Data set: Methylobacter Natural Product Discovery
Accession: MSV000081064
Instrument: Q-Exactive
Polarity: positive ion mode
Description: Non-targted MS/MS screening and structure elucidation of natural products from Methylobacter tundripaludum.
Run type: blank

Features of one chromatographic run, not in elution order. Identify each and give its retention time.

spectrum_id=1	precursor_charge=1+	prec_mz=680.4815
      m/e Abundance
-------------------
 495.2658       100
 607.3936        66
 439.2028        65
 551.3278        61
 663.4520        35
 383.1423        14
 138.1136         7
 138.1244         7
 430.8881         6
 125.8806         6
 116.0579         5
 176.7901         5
Tris(2,4-di-tert-butylphenyl)phosphate, CC(C)(C)c1ccc(OP(=O)(Oc2ccc(C(C)(C)C)cc2C(C)(C)C)Oc2ccc(C(C)(C)C)cc2C(C)(C)C)c(C(C)(C)C)c1 or a close isomer (C42H63O4P, [M+NH4]+). Confidence 0.91. tR 7.0 min.
Annotated peaks: m/z 663.4520 C42H64O4P+ (loss of NH3) | m/z 607.3936 C38H56O4P+ (loss of C4H11N) | m/z 551.3278 C34H48O4P+ (loss of C8H19N) | m/z 495.2658 C30H40O4P+ (loss of C12H27N) | m/z 439.2028 C26H32O4P+ | m/z 383.1423 C22H24O4P+
Chance of each structure for C42H63O4P [M+NH4]+: Tris(2,4-di-tert-butylphenyl)phosphate, CC(C)(C)c1ccc(OP(=O)(Oc2ccc(C(C)(C)C)cc2C(C)(C)C)Oc2ccc(C(C)(C)C)cc2C(C)(C)C)c(C(C)(C)C)c1, p=0.41 | not listed, p=0.59

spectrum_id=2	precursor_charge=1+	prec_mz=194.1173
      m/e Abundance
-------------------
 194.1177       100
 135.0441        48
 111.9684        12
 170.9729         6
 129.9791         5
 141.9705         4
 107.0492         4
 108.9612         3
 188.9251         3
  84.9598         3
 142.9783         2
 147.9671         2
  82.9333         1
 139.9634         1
Composition C11H16NO2+; not identified further. Confidence 0.96. tR 7.8 min.
Annotated peaks: m/z 194.1177 C11H16NO2+ precursor | m/z 135.0441 C8H7O2+ (loss of C3H9N) | m/z 107.0492 C7H7O+ (loss of C4H9NO)
Chance of each structure for C11H16NO2 [M]+: (4-carboxyphenyl)methyl-trimethylazanium, C[N+](C)(C)Cc1ccc(C(=O)O)cc1, p=0.49 | not listed, p=0.51

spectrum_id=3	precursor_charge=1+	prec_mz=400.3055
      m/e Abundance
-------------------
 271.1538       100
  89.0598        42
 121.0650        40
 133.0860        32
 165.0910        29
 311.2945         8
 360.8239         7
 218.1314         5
misoprostol, C22H38O5, [M+NH4]+, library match (level 2). SMILES CCCCC(C)(O)CC=CC1C(O)CC(=O)C1CCCCCCC(=O)OC Alternative with the same formula: Unoprostone (CCCCCCCC(=O)CCC1C(O)CC(O)C1CC=CCCCC(=O)O). tR 6.7 min.
Annotated peaks: m/z 271.1538 C14H23O5+ (loss of C8H19N) | m/z 165.0910 C10H13O2+ | m/z 121.0650 C8H9O+

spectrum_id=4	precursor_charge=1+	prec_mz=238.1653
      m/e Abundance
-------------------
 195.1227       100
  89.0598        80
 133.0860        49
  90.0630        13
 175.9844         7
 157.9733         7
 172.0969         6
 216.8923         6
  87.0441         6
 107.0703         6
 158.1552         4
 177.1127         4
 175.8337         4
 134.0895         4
Composition C10H24NO5+; not identified further. Confidence 0.99. tR 8.0 min.
Annotated peaks: m/z 195.1227 C8H19O5+ (loss of C2H5N) | m/z 177.1127 C8H17O4+ (loss of C2H7NO) | m/z 172.0969 C8H14NO3+ (loss of C2H10O2) | m/z 158.1552 C9H20NO+ (loss of CH4O4) | m/z 133.0860 C6H13O3+ (loss of C4H11NO2) | m/z 107.0703 C4H11O3+ (loss of C6H13NO2) | m/z 89.0598 C4H9O2+ (loss of C6H15NO3) | m/z 87.0441 C4H7O2+ (loss of C6H17NO3)

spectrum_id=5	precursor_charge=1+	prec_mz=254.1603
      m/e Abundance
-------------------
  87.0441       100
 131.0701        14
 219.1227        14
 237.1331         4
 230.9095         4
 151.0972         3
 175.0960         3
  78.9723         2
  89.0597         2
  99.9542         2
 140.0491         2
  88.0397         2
Likely formula C10H20O6 ([M+NH4]+, ion C10H24NO6+). Confidence 0.97. tR 8.9 min.
Annotated peaks: m/z 219.1227 C10H19O5+ (loss of H2O + NH3) | m/z 131.0701 C6H11O3+ (loss of C4H13NO3) | m/z 87.0441 C4H7O2+ (loss of C6H17NO4)
Chance of each structure for C10H20O6 [M+NH4]+: O=CCOCCOCCOCCOCCO, p=0.07 | 2-[2-[2-(2-hydroxyethoxy)ethoxy]ethoxy]ethyl acetate, CC(=O)OCCOCCOCCOCCO (in silico), p=0.03 | not listed, p=0.90

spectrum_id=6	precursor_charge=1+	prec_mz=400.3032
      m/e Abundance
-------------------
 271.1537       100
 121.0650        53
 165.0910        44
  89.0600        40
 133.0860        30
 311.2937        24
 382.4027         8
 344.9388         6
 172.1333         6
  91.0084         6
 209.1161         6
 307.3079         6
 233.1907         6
Composition C22H42NO5+; not identified further. Class: Benzene and substituted derivatives. Confidence 1.00. tR 7.2 min.
Annotated peaks: m/z 311.2937 C20H39O2+ (loss of C2H3NO3) | m/z 271.1537 C14H23O5+ (loss of C8H19N) | m/z 209.1161 C12H17O3+ (loss of C10H25NO2) | m/z 172.1333 C9H18NO2+ | m/z 165.0910 C10H13O2+ | m/z 121.0650 C8H9O+

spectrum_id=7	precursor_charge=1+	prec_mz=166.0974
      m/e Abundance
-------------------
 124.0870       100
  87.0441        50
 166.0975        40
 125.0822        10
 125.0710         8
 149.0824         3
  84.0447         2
Likely formula C8H11N3O ([M+H]+, ion C8H12N3O+). Confidence 0.96. tR 6.2 min.
Annotated peaks: m/z 166.0975 C8H12N3O+ precursor | m/z 125.0710 C6H9N2O+ (loss of C2H3N) | m/z 124.0870 C6H10N3+ (loss of C2H2O)
Chance of each structure for C8H11N3O [M+H]+: N-(2,5-dimethylpyrimidin-4-yl)acetamide, CC(=O)Nc1nc(C)ncc1C (in silico), p=0.07 | N-(4,6-dimethylpyrimidin-2-yl)acetamide, CC(=O)Nc1nc(C)cc(C)n1, p=0.05 | not listed, p=0.88

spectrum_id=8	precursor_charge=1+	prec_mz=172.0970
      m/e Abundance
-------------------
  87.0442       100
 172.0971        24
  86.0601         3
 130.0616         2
Composition C8H14NO3+; not identified further. Confidence 0.98. tR 7.7 min.
Annotated peaks: m/z 172.0971 C8H14NO3+ precursor | m/z 87.0442 C4H7O2+ (loss of C4H7NO)
